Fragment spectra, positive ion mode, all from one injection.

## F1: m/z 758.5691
56.0504, 20
60.0817, 205 <C3H10N+>
71.0737, 57
86.0971, 583 <C5H12N+>
98.9847, 30
104.1076, 29
125.0001, 257 <C2H6O4P+>
184.0736, 999 <C5H15NO4P+>
758.5707, 179 <C42H81NO8P+ precursor>
ID: Level 3: PC 34:2 | C42H80NO8P | [M+H]+. RT 833 s.

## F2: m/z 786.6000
56.0503, 26
60.0816, 183 <C3H10N+>
71.0737, 75
86.0971, 629 <C5H12N+>
98.9849, 40 <H4O4P+>
104.1075, 37
125.0002, 280 <C2H6O4P+>
184.0736, 999 <C5H15NO4P+>
185.0776, 12
786.6000, 159 <C44H85NO8P+ precursor>
ID: [M+H]+ of PC 36:2, C44H84NO8P (rule-based lipid annotation). RT 833 s.

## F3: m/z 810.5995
56.0503, 22
57.0708, 12
60.0817, 165 <C3H10N+>
67.0551, 13
71.0738, 76
86.0971, 603 <C5H12N+>
98.9846, 33
104.1074, 39
125.0002, 281 <C2H6O4P+>
146.9816, 10
184.0736, 999 <C5H15NO4P+>
810.5992, 133 <C46H85NO8P+ precursor>
ID: PC 38:4, C46H84NO8P, [M+H]+; phosphatidylcholine by its class-specific fragments. Only the total of carbons and double bonds is known. RT 834 s.

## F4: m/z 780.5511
53.0394, 27
55.0552, 128 <C4H7+>
56.0503, 69 <C3H6N+>
57.0708, 260 <C4H9+>
60.0817, 104 <C3H10N+>
67.0550, 357 <C5H7+>
69.0706, 102 <C5H9+>
71.0738, 185
71.0862, 142 <C5H11+>
79.0549, 57 <C6H7+>
81.0706, 303 <C6H9+>
83.0862, 59 <C6H11+>
85.1020, 60 <C6H13+>
86.0971, 999 <C5H12N+>
91.0550, 34
93.0704, 65 <C7H9+>
95.0862, 191 <C7H11+>
98.9851, 27
107.0858, 24
109.1016, 80 <C8H13+>
123.1175, 45 <C9H15+>
125.0001, 167
146.9819, 726 <C2H5NaO4P+>
184.0736, 494
265.0427, 21
575.5035, 32
597.4844, 23
780.5513, 593 <C42H80NNaO8P+ precursor>
ID: [M+Na]+ of PC 34:2, C42H80NO8P. Another ion of the same compound would help confirm this. Estimated probability 0.91. RT 837 s.

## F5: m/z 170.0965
55.0551, 23 <C4H7+>
55.9352, 37
65.0394, 20 <C5H5+>
70.9586, 11
72.0453, 59
83.0861, 25
88.9687, 16
89.0716, 39
92.0502, 175 <C6H6N+ (C6H6 lost)>
93.0579, 255 <C6H7N+•>
111.9845, 13
128.9512, 118
146.9613, 58
153.0699, 10
170.0966, 999 <C12H12N+ precursor>
ID: The ion is C12H12N+. Likely class: Benzene and substituted derivatives. Estimated probability 0.97. RT 837 s.

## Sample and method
Organism: Mus musculus
Instrument: Q Exactive
Preparation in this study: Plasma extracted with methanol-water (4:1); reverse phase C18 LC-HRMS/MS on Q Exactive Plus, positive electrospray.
Strain: C57Bl/6j
Health: healthy
Material: blood plasma
Treatment: control diet
Method: C18 positive, Q Exactive Plus
Extract: methanol-water (4:1)
Title: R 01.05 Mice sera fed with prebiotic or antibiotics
Keywords: C57Bl/6, Mice, plasma
Repository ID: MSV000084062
